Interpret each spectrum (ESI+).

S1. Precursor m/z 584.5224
549.4878  100 (C35H65O4+ (H2O + NH3 lost))
313.2738  73 (C19H37O3+)
311.2570  56 (C19H35O3+)
584.5223  40 (C35H70NO5+ (precursor))
567.5021  8
339.2889  4 (C21H39O3+)
285.2427  3
239.2362  2
Assignment: Fragments are those of a diacylglycerol. Mass fits DG 16:0_16:1, C35H66O5, as [M+NH4]+. It comes off at 7.4 min.

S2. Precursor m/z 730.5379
730.5397  100 (C47H72NO5+ (precursor))
720.5895  72
385.2736  67 (C25H37O3+)
184.0732  20
713.5126  11 (C47H69O5+ (NH3 lost))
695.5026  5 (C47H67O4+ (H2O + NH3 lost))
311.2361  5 (C22H31O+)
293.2257  4 (C22H29+)
718.5748  2
387.2879  2
131.0852  1
Assignment: [M+NH4]+ of DG 22:6_22:6, C47H68O5 (rule-based lipid annotation). It comes off at 6.9 min.

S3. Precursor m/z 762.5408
184.0730  100 (C5H15NO4P+)
744.5881  85
603.5353  59 (C39H71O4+)
385.2726  35
185.0760  18
378.2770  16
621.5218  9
186.0772  7
760.1577  3
508.2846  2
Assignment: Ion formula C44H77NO7P+; adduct and structure open. Likely class: Glycerophospholipids. (p = 0.98). It comes off at 6.8 min.

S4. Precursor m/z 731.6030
731.6077  100 (C41H84N2O6P+ (precursor))
184.0736  86 (C5H15NO4P+)
596.5750  27
125.0023  4
713.6035  3
Assignment: SM 36:1;O2, C41H83N2O6P, [M+H]+; sphingomyelin by its class-specific fragments. It comes off at 6.8 min.

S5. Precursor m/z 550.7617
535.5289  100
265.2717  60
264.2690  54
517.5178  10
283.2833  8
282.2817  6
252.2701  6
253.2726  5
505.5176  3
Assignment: No annotation. It comes off at 7.1 min.

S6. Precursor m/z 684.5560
639.4946  100 (C41H67O5+ (C2H7N lost))
684.5533  49 (C43H74NO5+ (precursor))
339.2876  40 (C21H39O3+)
675.5675  35
667.5201  11
385.2723  6 (C25H37O3+)
649.5206  5 (C43H69O4+ (H2O + NH3 lost))
311.2367  5 (C22H31O+)
293.2238  3
Assignment: Lipid: DG 18:1_22:6 (C43H70O5, [M+NH4]+). It comes off at 7.5 min.

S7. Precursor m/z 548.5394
548.5388  100 (C36H70NO2+ (precursor))
264.2680  64 (C18H34N+)
282.2792  10 (C18H36NO+)
530.5290  10 (C36H68NO+ (H2O lost))
252.2680  7 (C17H34N+)
301.1426  5
518.5269  3 (C35H68NO+ (CH2O lost))
284.2925  2
Assignment: Ion formula C36H70NO2+; adduct and structure open. (p = 1.00). It comes off at 7.3 min.

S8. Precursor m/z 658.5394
313.2749  100 (C19H37O3+)
658.5419  93 (C41H72NO5+ (precursor))
624.6063  32
641.5166  22 (C41H69O5+ (NH3 lost))
385.2741  21 (C25H37O3+)
311.2385  14 (C22H31O+)
623.5046  12 (C41H67O4+ (H2O + NH3 lost))
293.2281  8
548.5407  4
227.1794  2
264.2697  2
Assignment: Level 3: DG 16:0_22:6 | C41H68O5 | [M+NH4]+. It comes off at 7.4 min.

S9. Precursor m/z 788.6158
788.6163  100 (C44H87NO8P+ (precursor))
184.0731  36 (C5H15NO4P+)
786.1070  9
524.3729  3 (C26H55NO7P+)
184.8563  3
125.0002  3 (C2H6O4P+)
185.0647  3
185.1685  2
184.9657  2
605.5515  1
86.0976  1
504.3465  1
785.5966  1
506.3597  1
Assignment: Level 3: PC 36:1 | C44H86NO8P | [M+H]+. It comes off at 7.1 min.

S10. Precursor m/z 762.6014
762.5986  100 (C42H85NO8P+ (precursor))
184.0729  40 (C5H15NO4P+)
760.1723  8
125.0000  3 (C2H6O4P+)
185.0655  3
184.8565  3
524.3717  2 (C26H55NO7P+)
185.1684  2
184.9653  2
579.5350  1
86.0975  1
510.3556  1
759.6415  1
478.3288  1
Assignment: Level 3: PC 34:0 | C42H84NO8P | [M+H]+. Sum composition; the individual chains are not resolved. It comes off at 7.0 min.

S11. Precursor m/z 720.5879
720.5886  100 (C40H83NO7P+ (precursor))
184.0728  32 (C5H15NO4P+)
718.5759  19
577.5200  3 (C37H69O4+)
718.2892  1
579.5201  1
Assignment: Level 3: PC O-32:0 | C40H82NO7P | [M+H]+. It comes off at 6.9 min.

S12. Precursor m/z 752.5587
752.5588  100 (C43H79NO7P+ (precursor))
361.2742  56 (C23H37O3+)
392.2932  39
611.5402  24 (C41H71O3+)
484.2830  7 (C25H43NO6P+)
734.5486  4 (C43H77NO6P+ (H2O lost))
307.3006  3 (C21H39O+)
203.1796  3 (C15H23+)
294.3163  2 (C20H40N+)
269.2268  2 (C20H29+)
466.3296  2
608.3261  2
750.1608  2
623.3286  2
Assignment: [M+H]+ of PE O-38:5, C43H78NO7P. (p = 0.99). It comes off at 7.3 min.

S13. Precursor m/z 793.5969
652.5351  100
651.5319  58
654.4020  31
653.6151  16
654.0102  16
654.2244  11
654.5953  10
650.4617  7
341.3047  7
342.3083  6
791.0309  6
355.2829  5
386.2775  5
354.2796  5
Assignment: No annotation. It comes off at 6.8 min.

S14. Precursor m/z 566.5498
548.5393  100 (C36H70NO2+ (H2O lost))
264.2688  90 (C18H34N+)
566.5500  29 (C36H72NO3+ (precursor))
530.5302  25 (C36H68NO+ (2 H2O lost))
282.2798  21 (C18H36NO+)
252.2692  14 (C17H34N+)
518.5303  8 (C35H68NO+ (CH4O2 lost))
284.2954  4
546.7904  2
Assignment: Cer 18:1;O2/18:0, C36H71NO3, [M+H]+; ceramide by its class-specific fragments. Double-bond positions are not determined. It comes off at 7.4 min.

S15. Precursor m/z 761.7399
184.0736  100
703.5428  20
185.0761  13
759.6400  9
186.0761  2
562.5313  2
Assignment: No confident match or formula. It comes off at 7.1 min.

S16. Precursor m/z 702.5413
702.5429  100 (C39H77NO7P+ (precursor))
339.2897  50 (C21H39O3+)
364.2617  25
561.5248  21 (C37H69O3+)
313.2742  20 (C19H37O3+)
390.2770  11 (C20H41NO4P+)
534.5241  5 (C35H68NO2+)
661.4370  4
462.2981  4 (C23H45NO6P+)
684.5323  3 (C39H75NO6P+ (H2O lost))
279.2676  2 (C19H35O+)
264.2699  2 (C18H34N+)
537.5234  2 (C35H69O3+)
678.5396  2
Assignment: Ion C39H77NO7P+, likely [M+H]+ of C39H76NO7P; structure open. Likely class: Glycerophospholipids. (p = 0.99). It comes off at 7.1 min.

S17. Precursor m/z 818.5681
677.5495  100 (C45H73O4+)
730.5402  37
385.2736  27 (C25H37O3+)
760.5839  21
184.0725  13 (C5H15NO4P+)
720.5909  11 (C47H78NO4+ (H3PO4 lost))
713.5132  5
695.5045  3
633.5825  2
Assignment: Ion formula C47H81NO8P+; adduct and structure open. (p = 0.96). It comes off at 6.9 min.

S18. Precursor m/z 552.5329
534.5239  100 (C35H68NO2+ (H2O lost))
264.2683  72 (C18H34N+)
552.5360  19 (C35H70NO3+ (precursor))
282.2782  11 (C18H36NO+)
516.5120  9 (C35H66NO+ (2 H2O lost))
252.2671  7 (C17H34N+)
504.5118  3
270.2802  2
Assignment: Cer 18:1;O2/17:0, C35H69NO3, [M+H]+; ceramide by its class-specific fragments. It comes off at 7.2 min.

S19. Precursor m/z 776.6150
776.6059  100
773.6271  26
632.5707  20 (C37H79NO4P+)
184.0731  19 (C5H15NO4P+)
631.5660  15 (C41H75O4+)
772.5861  11
385.2733  8
392.2914  4 (C20H43NO4P+)
635.5314  3
733.5107  3
606.5554  3 (C35H77NO4P+)
756.5783  2
747.5856  2 (C42H84O8P+ (CH3N lost))
774.1546  1
Assignment: PC 35:0, C43H86NO8P, [M+H]+; phosphatidylcholine by its class-specific fragments. Only the total of carbons and double bonds is known. It comes off at 7.4 min.

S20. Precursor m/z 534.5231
534.5244  100 (C35H68NO2+ (precursor))
264.2685  78 (C18H34N+)
282.2797  12 (C18H36NO+)
516.5149  10 (C35H66NO+ (H2O lost))
252.2685  8 (C17H34N+)
504.5120  3
270.2791  2
Assignment: Ion formula C35H68NO2+; adduct and structure open. Likely class: Sphingolipids. (p = 1.00). It comes off at 7.0 min.

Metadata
Organism or sample type: Mus musculus
Genotype: Abca1/Abcg1 double knockout, rod specific
Material: retinal tissue
Time: 1 year old
Project: Metabolomics Workbench ST000682 - GNPS - Retinal tissue knockout to study efflux of cholesterol (AGCA1/G1 double KO - TY and LysM cre) - part II
